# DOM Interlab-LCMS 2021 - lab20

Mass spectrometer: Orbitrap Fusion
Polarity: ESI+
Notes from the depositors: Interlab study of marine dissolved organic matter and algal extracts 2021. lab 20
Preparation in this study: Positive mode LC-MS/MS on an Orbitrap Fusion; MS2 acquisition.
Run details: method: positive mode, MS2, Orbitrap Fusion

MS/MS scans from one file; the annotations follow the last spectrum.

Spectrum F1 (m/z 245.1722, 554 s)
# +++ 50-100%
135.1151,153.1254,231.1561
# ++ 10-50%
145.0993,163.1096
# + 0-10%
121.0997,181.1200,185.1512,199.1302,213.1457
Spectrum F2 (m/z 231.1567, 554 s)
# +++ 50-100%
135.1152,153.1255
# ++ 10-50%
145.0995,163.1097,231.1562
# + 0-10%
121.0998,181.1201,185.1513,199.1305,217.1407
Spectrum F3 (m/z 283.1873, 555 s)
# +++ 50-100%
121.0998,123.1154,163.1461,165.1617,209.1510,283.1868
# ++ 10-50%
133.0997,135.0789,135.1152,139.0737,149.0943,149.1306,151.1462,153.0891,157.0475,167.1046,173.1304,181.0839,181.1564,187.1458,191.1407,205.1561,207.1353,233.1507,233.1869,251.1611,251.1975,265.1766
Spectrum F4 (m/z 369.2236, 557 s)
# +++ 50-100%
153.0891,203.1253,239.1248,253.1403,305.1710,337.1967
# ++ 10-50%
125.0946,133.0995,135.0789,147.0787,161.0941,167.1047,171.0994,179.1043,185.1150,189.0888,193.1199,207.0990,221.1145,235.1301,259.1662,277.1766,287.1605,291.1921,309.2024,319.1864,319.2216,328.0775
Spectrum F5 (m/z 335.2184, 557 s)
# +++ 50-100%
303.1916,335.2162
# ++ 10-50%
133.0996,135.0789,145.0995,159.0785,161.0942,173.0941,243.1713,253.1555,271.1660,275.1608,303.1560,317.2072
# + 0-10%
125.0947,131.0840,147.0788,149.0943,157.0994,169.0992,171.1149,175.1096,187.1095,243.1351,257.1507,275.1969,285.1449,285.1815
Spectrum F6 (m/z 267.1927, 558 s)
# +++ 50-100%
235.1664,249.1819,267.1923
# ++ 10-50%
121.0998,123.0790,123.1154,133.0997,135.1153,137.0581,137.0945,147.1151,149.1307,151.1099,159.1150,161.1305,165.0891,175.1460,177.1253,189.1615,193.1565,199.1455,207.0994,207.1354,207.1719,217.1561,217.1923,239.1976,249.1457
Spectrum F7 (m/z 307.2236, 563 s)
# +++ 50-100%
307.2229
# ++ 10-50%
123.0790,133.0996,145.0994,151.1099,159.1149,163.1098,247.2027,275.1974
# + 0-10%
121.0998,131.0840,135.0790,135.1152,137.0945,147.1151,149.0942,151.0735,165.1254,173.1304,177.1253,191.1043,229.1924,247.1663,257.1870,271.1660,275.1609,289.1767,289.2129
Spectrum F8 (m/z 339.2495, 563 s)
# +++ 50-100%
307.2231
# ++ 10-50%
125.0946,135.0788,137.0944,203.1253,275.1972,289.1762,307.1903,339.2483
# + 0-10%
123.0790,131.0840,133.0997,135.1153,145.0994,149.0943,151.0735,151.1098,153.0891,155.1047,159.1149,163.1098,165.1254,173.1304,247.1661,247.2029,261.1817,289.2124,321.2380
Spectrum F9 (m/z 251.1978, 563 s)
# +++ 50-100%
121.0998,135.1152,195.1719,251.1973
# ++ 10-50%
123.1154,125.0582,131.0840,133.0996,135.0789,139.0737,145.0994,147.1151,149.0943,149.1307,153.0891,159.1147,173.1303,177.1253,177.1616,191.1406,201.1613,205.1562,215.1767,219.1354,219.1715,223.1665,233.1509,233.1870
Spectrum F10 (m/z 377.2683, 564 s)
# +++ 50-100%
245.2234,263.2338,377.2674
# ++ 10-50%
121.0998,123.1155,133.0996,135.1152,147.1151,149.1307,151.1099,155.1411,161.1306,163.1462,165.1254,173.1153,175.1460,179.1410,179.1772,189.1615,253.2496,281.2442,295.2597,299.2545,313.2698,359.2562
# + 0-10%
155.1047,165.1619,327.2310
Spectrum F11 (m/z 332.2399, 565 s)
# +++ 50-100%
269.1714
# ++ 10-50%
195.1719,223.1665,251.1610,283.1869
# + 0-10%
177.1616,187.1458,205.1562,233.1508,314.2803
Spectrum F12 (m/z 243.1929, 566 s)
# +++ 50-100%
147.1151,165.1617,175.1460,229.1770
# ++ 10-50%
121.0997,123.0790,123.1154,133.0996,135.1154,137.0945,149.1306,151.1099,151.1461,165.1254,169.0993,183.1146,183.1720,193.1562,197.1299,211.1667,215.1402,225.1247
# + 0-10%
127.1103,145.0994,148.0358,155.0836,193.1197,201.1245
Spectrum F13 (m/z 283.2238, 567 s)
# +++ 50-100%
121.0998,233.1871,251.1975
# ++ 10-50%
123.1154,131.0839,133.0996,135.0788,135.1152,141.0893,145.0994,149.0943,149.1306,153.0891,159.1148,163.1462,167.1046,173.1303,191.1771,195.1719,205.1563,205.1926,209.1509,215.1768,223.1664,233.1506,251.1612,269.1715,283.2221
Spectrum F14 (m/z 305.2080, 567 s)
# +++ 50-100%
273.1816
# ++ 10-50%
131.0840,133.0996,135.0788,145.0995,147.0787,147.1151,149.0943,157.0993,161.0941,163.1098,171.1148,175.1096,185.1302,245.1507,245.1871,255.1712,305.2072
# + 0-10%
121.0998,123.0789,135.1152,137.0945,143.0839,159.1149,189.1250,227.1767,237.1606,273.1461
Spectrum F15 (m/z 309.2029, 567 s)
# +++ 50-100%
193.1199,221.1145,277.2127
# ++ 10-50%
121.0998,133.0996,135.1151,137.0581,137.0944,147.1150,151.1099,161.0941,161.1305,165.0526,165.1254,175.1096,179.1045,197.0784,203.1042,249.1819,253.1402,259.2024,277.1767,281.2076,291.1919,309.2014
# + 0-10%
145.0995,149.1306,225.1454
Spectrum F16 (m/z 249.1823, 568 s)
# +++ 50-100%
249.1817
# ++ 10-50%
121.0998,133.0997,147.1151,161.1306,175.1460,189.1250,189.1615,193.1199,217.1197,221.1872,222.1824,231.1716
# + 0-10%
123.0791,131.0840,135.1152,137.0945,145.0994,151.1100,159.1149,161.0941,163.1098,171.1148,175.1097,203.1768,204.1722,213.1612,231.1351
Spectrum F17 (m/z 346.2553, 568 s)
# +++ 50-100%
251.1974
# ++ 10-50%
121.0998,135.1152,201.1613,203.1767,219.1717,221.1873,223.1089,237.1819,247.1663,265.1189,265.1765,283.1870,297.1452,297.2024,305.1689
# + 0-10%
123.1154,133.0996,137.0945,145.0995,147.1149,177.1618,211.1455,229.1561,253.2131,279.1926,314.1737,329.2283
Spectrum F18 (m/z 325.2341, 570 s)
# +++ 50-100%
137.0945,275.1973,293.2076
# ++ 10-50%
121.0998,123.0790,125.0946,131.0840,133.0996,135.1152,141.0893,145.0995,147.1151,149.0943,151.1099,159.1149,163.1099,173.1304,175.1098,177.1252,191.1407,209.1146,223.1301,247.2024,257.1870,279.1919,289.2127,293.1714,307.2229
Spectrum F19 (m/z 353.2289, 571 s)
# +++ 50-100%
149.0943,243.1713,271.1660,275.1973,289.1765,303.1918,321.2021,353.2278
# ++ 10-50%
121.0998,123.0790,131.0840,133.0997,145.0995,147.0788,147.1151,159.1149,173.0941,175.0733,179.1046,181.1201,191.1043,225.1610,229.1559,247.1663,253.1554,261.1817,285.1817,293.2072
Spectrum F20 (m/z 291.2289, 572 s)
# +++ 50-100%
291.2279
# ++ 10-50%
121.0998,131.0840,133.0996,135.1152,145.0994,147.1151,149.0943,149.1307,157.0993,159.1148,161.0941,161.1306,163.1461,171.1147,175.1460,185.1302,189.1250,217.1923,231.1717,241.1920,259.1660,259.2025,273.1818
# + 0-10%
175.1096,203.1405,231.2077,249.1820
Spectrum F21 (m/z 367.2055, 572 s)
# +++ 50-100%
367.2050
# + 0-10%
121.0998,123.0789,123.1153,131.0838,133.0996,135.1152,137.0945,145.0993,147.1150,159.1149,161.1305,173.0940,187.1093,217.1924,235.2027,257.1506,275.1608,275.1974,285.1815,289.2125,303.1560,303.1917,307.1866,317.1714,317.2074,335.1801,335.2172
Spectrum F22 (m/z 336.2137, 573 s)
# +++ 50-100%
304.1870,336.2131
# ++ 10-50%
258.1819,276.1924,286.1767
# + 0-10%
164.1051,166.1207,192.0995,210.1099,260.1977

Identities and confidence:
F1 (245.1722): Assigned ions: 231.1561 C12H23O4+, 153.1254 C10H17O+, 135.1151 C10H15+. Ion C13H25O4+, likely [M+H]+ of C13H24O4; structure open. Confidence 0.96.
Structure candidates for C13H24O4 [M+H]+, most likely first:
- Dimethyl undecanedioate, COC(=O)CCCCCCCCCC(=O)OC, p=0.14
- 12-methoxy-12-oxododecanoic acid, COC(=O)CCCCCCCCCCC(=O)O, p=0.04
- not listed, p=0.82
F2 (231.1567): Composition C12H23O4+; not identified further.
F3 (283.1873): Assigned ions: 209.1510 C13H21O2+, 165.1617 C12H21+, 163.1461 C12H19+. Ion C16H27O4+, likely [M+H]+ of C16H26O4; structure open. Confidence 0.83.
F4 (369.2236): Fragments: 337.1967 C19H29O5+, 253.1403 C14H21O4+, 239.1248 C13H19O4+, 153.0891 C9H13O2+. Composition C20H33O6+; not identified further. Confidence 0.99.
F5 (335.2184): Composition C20H31O4+; not identified further.
F6 (267.1927): Main product ions: 249.1819 C16H25O2+, 235.1664 C15H23O2+. Composition C16H27O3+; not identified further. Confidence 1.00.
F7 (307.2236): Composition C19H31O3+; not identified further. Possibly formed in the source.
F8 (339.2495): Ion C20H35O4+, likely [M+H]+ of C20H34O4; structure open. Confidence 0.90.
F9 (251.1978): Composition C16H27O2+; not identified further. Possibly an in-source product of F13.
F10 (377.2683): Fragment formulas: 299.2545 C18H35O3+, 281.2442 C18H33O2+, 263.2338 C18H31O+, 245.2234 C18H29+. C20H41O4S+ fits the precursor and fragments; [M+H]+ of C20H40O4S. Structure not assigned.
F11 (332.2399): Ion C17H34NO5+, likely [M+NH4]+ of C17H30O5; structure open.
F12 (243.1929): Ion C14H27O3+, likely [M+H]+ of C14H26O3; structure open.
F13 (283.2238): Composition C17H31O3+; not identified further.
F14 (305.2080): Assigned ions: 273.1816 C18H25O2+, 255.1712 C18H23O+, 245.1871 C17H25O+, 161.0941 C11H13O+. Composition C19H29O3+; not identified further. Confidence 1.00.
F15 (309.2029): Composition C18H29O4+; not identified further.
F16 (249.1823): Assigned ions: 193.1199 C12H17O2+, 147.1151 C11H15+. Composition C16H25O2+; not identified further. Confidence 1.00. Possibly an in-source product of F15.
F17 (346.2553): Ion C18H36NO5+, likely [M+NH4]+ of C18H32O5; structure open.
F18 (325.2341): Composition C19H33O4+; not identified further.
F19 (353.2289): Composition C20H33O5+; not identified further.
F20 (291.2289): Composition C19H31O2+; not identified further.
F21 (367.2055): Composition C18H32NaO6+; not identified further. Another ion of the same compound would help confirm this.
F22 (336.2137): Composition C19H30NO4+; not identified further.
